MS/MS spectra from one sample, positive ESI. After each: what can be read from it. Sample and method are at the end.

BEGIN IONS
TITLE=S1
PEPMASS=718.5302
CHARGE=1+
85.102 19 C6H13+
87.045 11 C4H7O2+
89.060 100 C4H9O2+
90.063 5
117.091 9 C6H13O2+
133.086 53
177.112 17 C8H17O4+
243.232 6 C15H31O2+
END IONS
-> Likely formula C35H72O13 ([M+NH4]+, ion C35H76NO13+). Estimated probability 0.97. RT = 5.3 min.
Structure candidates for C35H72O13 [M+NH4]+, most likely first: CCCCCCCCCCCOCCOCCOCCOCCOCCOCCOCCOCCOCCOCCOCCOCCO: 0.48 | not listed: 0.52

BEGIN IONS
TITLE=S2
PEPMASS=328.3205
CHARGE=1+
85.102 2 C6H13+
99.092 3
100.076 1 C5H10NO+
104.071 24 C4H10NO2+
105.074 1
268.262 1 C17H34NO+
328.320 100 precursor
END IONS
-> The ion is C20H42NO2+. Estimated probability 0.99. RT = 5.4 min.
Structure candidates for C20H41NO2 [M+H]+, most likely first: carboxymethyl-hexadecyl-dimethylazanium, CCCCCCCCCCCCCCCC[N+](C)(C)CC(=O)[O-]: 0.43 | not listed: 0.57

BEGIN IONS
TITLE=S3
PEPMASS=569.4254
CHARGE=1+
85.102 18 C6H13+
87.044 7 C4H7O2+
89.060 99 C4H9O2+
90.063 5
117.091 6 C6H13O2+
133.086 49
177.112 13 C8H17O4+
227.200 100 C14H27O2+
228.204 9
END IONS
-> The ion is C29H61O10+. Estimated probability 1.00. RT = 5.4 min

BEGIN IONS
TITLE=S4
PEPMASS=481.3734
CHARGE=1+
85.102 18 C6H13+
87.044 4 C4H7O2+
89.060 100 C4H9O2+
90.063 5
97.101 4 C7H13+
133.086 47
177.112 11 C8H17O4+
227.200 32 C14H27O2+
283.263 11
END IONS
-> Likely formula C25H52O8 ([M+H]+, ion C25H53O8+). Estimated probability 0.93. RT = 5.4 min.
Structure candidates for C25H52O8 [M+H]+, most likely first: CCCCCCCCCCCOCCOCCOCCOCCOCCOCCOCCO: 0.34 | not listed: 0.66

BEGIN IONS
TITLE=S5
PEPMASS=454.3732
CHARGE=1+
85.102 18 C6H13+
89.060 100 C4H9O2+
90.063 5
133.086 55
134.089 4
177.112 18 C8H17O4+
243.232 7 C15H31O2+
283.175 19 C12H27O7+
437.346 18 C23H49O7+
438.350 6
END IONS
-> Likely formula C23H48O7 ([M+NH4]+, ion C23H52NO7+). Likely class: Organooxygen compounds. Estimated probability 0.94. RT = 5.4 min.
Structure candidates for C23H48O7 [M+NH4]+, most likely first: CCCCCCCCCCCOCCOCCOCCOCCOCCOCCO: 0.13 | CCCCCCCCCC(C)OCCOCCOCCOCCOCCOCCO (in silico): 0.11 | CCCCCCC(CCCC)OCCOCCOCCOCCOCCOCCO: 0.03 | CCCCCCCCC(CC)OCCOCCOCCOCCOCCOCCO (in silico): 0.03 | not listed: 0.70

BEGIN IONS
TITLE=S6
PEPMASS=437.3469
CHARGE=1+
85.102 18 C6H13+
89.060 100 C4H9O2+
90.063 5
133.086 44
177.112 10 C8H17O4+
227.200 25 C14H27O2+
283.175 5 C12H27O7+
END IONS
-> Likely formula C23H48O7 ([M+H]+, ion C23H49O7+). Likely class: Organooxygen compounds. Estimated probability 0.99. RT = 5.4 min.
Structure candidates for C23H48O7 [M+H]+, most likely first: CCCCCCCCCCCOCCOCCOCCOCCOCCOCCO: 0.47 | not listed: 0.53

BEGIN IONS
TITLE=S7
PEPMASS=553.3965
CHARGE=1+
89.060 13 C4H9O2+
133.086 8
227.200 100 C14H27O2+
228.204 18
473.344 14
474.348 5
END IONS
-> Likely formula C28H56O10 ([M+H]+, ion C28H57O10+). Estimated probability 0.96. RT = 5.4 min.
Structure candidates for C28H56O10 [M+H]+, most likely first: CCCCCCCCCCCC(=O)OCCOCCOCCOCCOCCOCCOCCOCCO: 0.46 | not listed: 0.54

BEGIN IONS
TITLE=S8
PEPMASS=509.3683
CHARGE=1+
89.060 18 C4H9O2+
95.086 4 C7H11+
133.086 9
227.200 100 C14H27O2+
228.204 17
429.318 6
END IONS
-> Likely formula C26H52O9 ([M+H]+, ion C26H53O9+). Estimated probability 0.96. RT = 5.4 min.
Structure candidates for C26H52O9 [M+H]+, most likely first: CCCCCCCCCCCC(=O)OCCOCCOCCOCCOCCOCCOCCO: 0.45 | not listed: 0.55

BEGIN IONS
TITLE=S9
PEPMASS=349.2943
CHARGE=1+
85.102 18 C6H13+
89.060 100
90.063 4
107.071 5 C4H11O3+
133.086 36
151.096 6 C6H15O4+
177.112 6
195.122 25 C8H19O5+
227.200 5
349.295 6 precursor
END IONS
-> The ion is C19H41O5+. Estimated probability 1.00. RT = 5.4 min

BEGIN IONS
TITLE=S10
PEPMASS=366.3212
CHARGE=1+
85.102 18 C6H13+
89.060 100
90.063 5
106.087 6
107.071 7 C4H11O3+
133.086 45
134.089 4
151.096 7 C6H15O4+
177.112 10
195.122 53 C8H19O5+
196.126 5
349.294 40 C19H41O5+
350.298 11
END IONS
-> Likely formula C19H40O5 ([M+NH4]+, ion C19H44NO5+). Likely class: Organooxygen compounds. Estimated probability 0.99. RT = 5.4 min.
Structure candidates for C19H40O5 [M+NH4]+, most likely first: 2-[2-[2-(2-undecoxyethoxy)ethoxy]ethoxy]ethanol, CCCCCCCCCCCOCCOCCOCCOCCO: 0.49 | not listed: 0.51

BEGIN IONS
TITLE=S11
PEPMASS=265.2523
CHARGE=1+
81.070 43 C6H9+
83.086 43 C6H11+
93.070 16 C7H9+
95.086 51 C7H11+
97.102 41 C7H13+
107.086 17 C8H11+
109.101 35 C8H13+
111.117 18 C8H15+
121.101 34 C9H13+
123.117 15 C9H15+
135.117 35 C10H15+
149.132 23 C11H17+
247.242 49 C18H31+
265.252 100 precursor
END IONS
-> The ion is C18H33O+. Estimated probability 1.00. RT = 5.5 min

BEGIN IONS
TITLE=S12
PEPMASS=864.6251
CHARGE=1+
85.102 15 C6H13+
87.045 17 C4H7O2+
89.060 100 C4H9O2+
90.063 4
97.102 5 C7H13+
117.091 12 C6H13O2+
131.070 5 C6H11O3+
133.086 55
177.112 18 C8H17O4+
257.247 5 C16H33O2+
309.278 4 C20H37O2+
END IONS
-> Likely formula C42H86O16 ([M+NH4]+, ion C42H90NO16+). Estimated probability 0.91. RT = 5.5 min.
Structure candidates for C42H86O16 [M+NH4]+, most likely first: CCCCCCCCCCCCOCCOCCOCCOCCOCCOCCOCCOCCOCCOCCOCCOCCOCCOCCOCCO: 0.30 | not listed: 0.70

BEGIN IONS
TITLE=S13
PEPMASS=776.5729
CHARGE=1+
85.102 15 C6H13+
87.045 13 C4H7O2+
89.060 100 C4H9O2+
90.063 4
97.102 4 C7H13+
117.091 11 C6H13O2+
133.086 55
177.112 19 C8H17O4+
257.247 6 C16H33O2+
END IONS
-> Likely formula C38H78O14 ([M+NH4]+, ion C38H82NO14+). Estimated probability 0.91. RT = 5.5 min.
Structure candidates for C38H78O14 [M+NH4]+, most likely first: CCCCCCCCCCCCOCCOCCOCCOCCOCCOCCOCCOCCOCCOCCOCCOCCOCCO: 0.30 | not listed: 0.70

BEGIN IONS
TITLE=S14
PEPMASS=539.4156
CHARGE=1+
85.102 17 C6H13+
87.045 5 C4H7O2+
89.060 100 C4H9O2+
90.063 5
97.102 4 C7H13+
117.091 5 C6H13O2+
133.086 46
177.112 12 C8H17O4+
END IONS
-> The ion is C28H59O9+. Likely class: Organooxygen compounds. Estimated probability 0.95. RT = 5.5 min

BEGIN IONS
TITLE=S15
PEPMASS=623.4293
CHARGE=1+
81.070 16 C6H9+
89.060 15
95.086 23 C7H11+
105.070 16 C8H9+
107.086 21 C8H11+
109.101 18 C8H13+
119.086 16 C9H11+
121.101 16 C9H13+
229.158 13 C16H21O+
417.314 14 C30H41O+
435.325 21 C30H43O2+
605.419 26 C39H57O5+
606.423 15
623.431 100 precursor
END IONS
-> The ion is C39H59O6+. Estimated probability 0.96. RT = 5.5 min

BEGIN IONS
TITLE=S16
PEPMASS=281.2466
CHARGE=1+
81.070 91 C6H9+
83.086 66 C6H11+
85.102 26 C6H13+
95.086 100 C7H11+
97.102 68 C7H13+
107.086 24 C8H11+
109.101 61 C8H13+
111.117 26 C8H15+
121.101 26 C9H13+
123.117 31 C9H15+
133.101 27
135.117 24 C10H15+
245.226 30 C18H29+
263.236 22 C18H31O+
END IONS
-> The ion is C18H33O2+. Likely class: Fatty Acyls. Estimated probability 1.00. RT = 5.6 min

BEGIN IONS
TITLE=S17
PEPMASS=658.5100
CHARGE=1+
85.102 14 C6H13+
87.045 8 C4H7O2+
89.060 100 C4H9O2+
90.063 5
117.091 6 C6H13O2+
133.086 64
134.089 4
177.112 21 C8H17O4+
221.138 4 C10H21O5+
459.279 7
END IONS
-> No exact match. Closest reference: Polidocanol, CCCCCCCCCCCCOCCOCCOCCOCCOCCOCCOCCOCCOCCO ([M+NH4]+ 600.4681), shifted by +58.0419 (+C3H6O). That gives C33H68O11 ([M+NH4]+). The formula is firmer than the structure. RT = 5.6 min

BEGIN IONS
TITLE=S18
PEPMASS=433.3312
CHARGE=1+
81.070 33 C6H9+
83.086 22 C6H11+
89.060 41
95.086 43 C7H11+
107.049 24 C7H7O+
109.101 29 C8H13+
133.087 24
189.091 23 C12H13O2+
273.257 24 C20H33+
315.268 22 C22H35O+
397.310 67 C27H41O2+
398.313 24
415.320 100 C27H43O3+
416.323 37
END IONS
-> Ion formula probably C27H45O4+. Estimated probability 0.59. RT = 5.7 min

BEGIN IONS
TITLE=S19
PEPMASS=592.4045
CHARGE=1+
81.069 16 C6H9+
83.085 17 C6H11+
89.059 31 C4H9O2+
97.102 57 C7H13+
107.086 20 C8H11+
109.101 45 C8H13+
125.096 84 C8H13O+
133.086 18
189.112 76 C9H17O4+
227.127 100 C12H19O4+
229.143 20 C12H21O4+
245.138 54 C12H21O5+
399.237 82
400.241 22
END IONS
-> Likely formula C30H54O10 ([M+NH4]+, ion C30H58NO10+). Estimated probability 0.91. RT = 5.7 min

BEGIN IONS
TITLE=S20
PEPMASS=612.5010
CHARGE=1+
85.102 17 C6H13+
87.045 17 C4H7O2+
89.060 100
90.063 6
97.102 5 C7H13+
117.091 8 C6H13O2+
133.086 58
134.089 6
177.112 20
221.138 4
285.278 6 C18H37O2+
371.227 6 C16H35O9+
567.446 9 C30H63O9+
612.504 20 precursor
END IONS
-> Likely formula C32H66O9 ([M+NH4]+, ion C32H70NO9+). Estimated probability 0.94. RT = 5.8 min.
Structure candidates for C32H66O9 [M+NH4]+, most likely first: CCCCCCCCCCCCCCCCOCCOCCOCCOCCOCCOCCOCCOCCO: 0.53 | not listed: 0.47

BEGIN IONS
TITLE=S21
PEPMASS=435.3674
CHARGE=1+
85.102 17 C6H13+
87.044 5 C4H7O2+
89.060 100
90.063 4
97.102 4 C7H13+
133.086 45
151.096 4 C6H15O4+
177.112 8
195.123 8 C8H19O5+
239.148 9 C10H23O6+
391.341 8 C22H47O5+
END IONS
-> The ion is C24H51O6+. Estimated probability 1.00. RT = 5.8 min

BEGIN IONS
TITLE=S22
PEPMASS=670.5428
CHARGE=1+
83.086 4 C6H11+
85.102 21 C6H13+
87.045 62 C4H7O2+
89.060 100
90.063 4
97.102 6 C7H13+
117.091 11 C6H13O2+
131.070 6 C6H11O3+
133.086 57
177.112 22
283.263 33 C18H35O2+
284.266 8
625.488 4 C33H69O10+
670.546 17 precursor
END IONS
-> Likely formula C35H72O10 ([M+NH4]+, ion C35H76NO10+). Estimated probability 0.97. RT = 5.9 min.
Structure candidates for C35H72O10 [M+NH4]+, most likely first: CCCCCCCCCCCCCCCCCOCCOCCOCCOCCOCCOCCOCCOCCOCCO: 0.43 | CCCCCCCCCCCCCCCOCCOCCOCCOCCOCCOCCOCCOCCOCCOCC: 0.05 | not listed: 0.52

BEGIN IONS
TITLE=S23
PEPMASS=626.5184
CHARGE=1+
83.086 6 C6H11+
85.102 23 C6H13+
87.045 53 C4H7O2+
89.060 100
97.102 8 C7H13+
103.039 13 C4H7O3+
117.091 15 C6H13O2+
131.070 5 C6H11O3+
133.086 58
177.112 21
283.263 32 C18H35O2+
284.266 8
355.069 7
626.520 9 precursor
END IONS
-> Likely formula C33H68O9 ([M+NH4]+, ion C33H72NO9+). Likely class: Organooxygen compounds. Estimated probability 0.96. RT = 5.9 min.
Structure candidates for C33H68O9 [M+NH4]+, most likely first: CCCCCCCCCCCCCCCCCOCCOCCOCCOCCOCCOCCOCCOCCO: 0.44 | CCCCCCCCCCCCCCCOCCOCCOCCOCCOCCOCCOCCOCCOCC: 0.03 | not listed: 0.53

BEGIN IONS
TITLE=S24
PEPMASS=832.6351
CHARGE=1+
85.102 16 C6H13+
87.045 13 C4H7O2+
89.060 100 C4H9O2+
90.063 4
97.102 6 C7H13+
117.091 10 C6H13O2+
131.070 5 C6H11O3+
133.086 60
134.089 4
177.112 20 C8H17O4+
END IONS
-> Likely formula C42H86O14 ([M+NH4]+, ion C42H90NO14+). Likely class: Organooxygen compounds. Estimated probability 0.96. RT = 5.9 min.
Structure candidates for C42H86O14 [M+NH4]+, most likely first: CCCCCCCCCCCCCCCCOCCOCCOCCOCCOCCOCCOCCOCCOCCOCCOCCOCCOCCO: 0.30 | not listed: 0.70

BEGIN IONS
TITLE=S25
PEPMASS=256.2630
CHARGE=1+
81.071 2
83.086 7 C6H11+
84.081 9 C5H10N+
85.102 2
95.087 3
97.101 6 C7H13+
98.098 1
109.102 2
110.072 1
111.117 1 C8H15+
123.119 1
149.084 1
238.253 4 C16H32N+
256.263 100 precursor
END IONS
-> Likely formula C16H33NO ([M+H]+, ion C16H34NO+). Estimated probability 0.93. RT = 6.0 min

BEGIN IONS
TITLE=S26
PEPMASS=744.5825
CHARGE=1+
83.086 5 C6H11+
85.102 16 C6H13+
87.044 10 C4H7O2+
89.060 100 C4H9O2+
97.102 7 C7H13+
117.091 10 C6H13O2+
133.086 54
177.112 17 C8H17O4+
313.309 4 C20H41O2+
END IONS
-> Likely formula C38H78O12 ([M+NH4]+, ion C38H82NO12+). Likely class: Organooxygen compounds. Estimated probability 0.96. RT = 6.0 min.
Structure candidates for C38H78O12 [M+NH4]+, most likely first: CCCCCCCCCCCCCCCCOCCOCCOCCOCCOCCOCCOCCOCCOCCOCCOCCO: 0.44 | not listed: 0.56

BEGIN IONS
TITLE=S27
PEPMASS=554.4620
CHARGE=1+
83.086 5 C6H11+
85.076 12
85.102 17 C6H13+
87.045 16 C4H7O2+
89.060 100
90.063 4
97.102 6 C7H13+
117.091 6 C6H13O2+
133.086 57
134.089 4
177.112 20
311.294 36
327.201 8 C14H31O8+
537.435 8 C29H61O8+
END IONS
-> Likely formula C29H60O8 ([M+NH4]+, ion C29H64NO8+). Estimated probability 0.98. RT = 6.0 min.
Structure candidates for C29H60O8 [M+NH4]+, most likely first: CCCCCCCCCCCCCCCOCCOCCOCCOCCOCCOCCOCCO: 0.48 | not listed: 0.52

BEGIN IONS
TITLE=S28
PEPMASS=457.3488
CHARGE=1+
81.070 1 C6H9+
85.102 2 C6H13+
89.060 8
95.086 1 C7H11+
109.101 1 C8H13+
133.086 2
151.096 13 C6H15O4+
291.082 3
347.145 3
347.182 1
361.330 4 C21H45O4+
403.201 6
439.357 2
457.349 100 precursor
END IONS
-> Likely formula C24H50O6 ([M+Na]+, ion C24H50NaO6+). Another ion of the same compound would help confirm this. Estimated probability 0.91. RT = 6.1 min

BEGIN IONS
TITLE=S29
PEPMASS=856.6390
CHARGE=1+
85.102 6 C6H13+
87.045 8 C4H7O2+
89.060 33 C4H9O2+
117.091 8 C6H13O2+
133.086 18
171.138 42 C10H19O2+
199.169 100 C12H23O2+
200.173 13
227.200 99 C14H27O2+
228.204 15
255.232 38 C16H31O2+
309.278 10 C20H37O2+
760.577 7
856.638 6 precursor
END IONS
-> Likely formula C44H86O14 ([M+NH4]+, ion C44H90NO14+). Estimated probability 0.95. RT = 6.1 min.
Structure candidates for C44H86O14 [M+NH4]+, most likely first: CCCCCCCCCCCC(=O)OCCOCCOCCOCCOCCOCCOCCOCCOCCOCCOCCOC(=O)CCCCCCCCC: 0.25 | CCCCCCCCCCCCCC(=O)OCCOCCOCCOCCOCCOCCOCCOCCOCCOCCOCCOC(=O)CCCCCCC (in silico): 0.16 | not listed: 0.59

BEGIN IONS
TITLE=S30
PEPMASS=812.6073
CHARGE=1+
85.103 10
87.045 16
89.060 74 C4H9O2+
117.091 14 C6H13O2+
133.086 39
171.138 73 C10H19O2+
177.115 11 C11H15NO+•
199.169 100 C12H23O2+
200.172 13
227.200 91 C14H27O2+
228.204 14
255.231 68 C16H31O2+
256.235 11
309.278 30 C20H37O2+
END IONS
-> Likely formula C42H82O13 ([M+NH4]+, ion C42H86NO13+). Estimated probability 0.93. RT = 6.2 min.
Structure candidates for C42H82O13 [M+NH4]+, most likely first: CCCCCCCCCCCC(=O)OCCOCCOCCOCCOCCOCCOCCOCCOCCOCCOC(=O)CCCCCCCCC: 0.32 | CCCCCCCCCCCCCC(=O)OCCOCCOCCOCCOCCOCCOCCOCCOCCOCCOC(=O)CCCCCCC (in silico): 0.09 | not listed: 0.59

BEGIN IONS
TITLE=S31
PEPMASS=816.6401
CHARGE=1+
83.086 5 C6H11+
85.102 16 C6H13+
87.045 16 C4H7O2+
89.060 100 C4H9O2+
97.102 8 C7H13+
101.060 5 C5H9O2+
115.077 4
117.091 16 C6H13O2+
133.086 57
175.133 4 C9H19O3+
177.112 18 C8H17O4+
309.278 7 C20H37O2+
END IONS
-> Likely formula C42H86O13 ([M+NH4]+, ion C42H90NO13+). Estimated probability 0.96. RT = 6.3 min.
Structure candidates for C42H86O13 [M+NH4]+, most likely first: CCCCCCCCCCCCCCCCCCOCCOCCOCCOCCOCCOCCOCCOCCOCCOCCOCCOCCO: 0.30 | not listed: 0.70

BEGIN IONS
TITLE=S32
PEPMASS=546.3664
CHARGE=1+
85.102 18 C6H13+
89.060 100 C4H9O2+
97.102 6 C7H13+
115.112 8 C7H15O+
117.091 13 C6H13O2+
133.086 63
134.089 5
151.096 5 C6H15O4+
173.153 12 C10H21O2+
177.112 15 C8H17O4+
239.149 28 C10H23O6+
299.294 5 C19H39O2+
449.383 73 C25H53O6+
450.386 25
END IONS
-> Likely formula C25H52O9S ([M+NH4]+, ion C25H56NO9S+). Estimated probability 0.92. RT = 6.4 min.
Structure candidates for C25H52O9S [M+NH4]+, most likely first: CCCCCCCCCCCCCCCOCCOCCOCCOCCOCCOS(=O)(=O)O: 0.47 | not listed: 0.53

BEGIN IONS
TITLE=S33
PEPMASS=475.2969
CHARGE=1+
251.046 80 C12H12O4P+
252.050 10
307.109 72 C16H20O4P+
308.112 15
363.171 100 C20H28O4P+
364.175 27
419.234 18 C24H36O4P+
420.237 6
END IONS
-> Likely formula C28H43O4P ([M+H]+, ion C28H44O4P+). Estimated probability 0.90. RT = 6.5 min.
Structure candidates for C28H43O4P [M+H]+, most likely first: bis(2,4-ditert-butylphenyl) hydrogen phosphate, CC(C)(C)c1ccc(OP(=O)(O)Oc2ccc(C(C)(C)C)cc2C(C)(C)C)c(C(C)(C)C)c1: 0.30 | bis(2,6-ditert-butylphenyl) hydrogen phosphate, CC(C)(C)c1cccc(C(C)(C)C)c1OP(=O)(O)Oc1c(C(C)(C)C)cccc1C(C)(C)C: 0.07 | CC(C)(C)CC(C)(C)c1ccc(OP(=O)(O)Oc2ccc(C(C)(C)CC(C)(C)C)cc2)cc1: 0.04 | bis(3,5-ditert-butylphenyl) hydrogen phosphate, CC(C)(C)c1cc(OP(=O)(O)Oc2cc(C(C)(C)C)cc(C(C)(C)C)c2)cc(C(C)(C)C)c1: 0.03 | not listed: 0.56

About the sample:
Source given for the study: environmental samples
MS platform: Q Exactive
Extract: 50% ethanol swab
Material: surface swab
Setting: roommates apartment
Data set: MS Human Habitat Group 4
MassIVE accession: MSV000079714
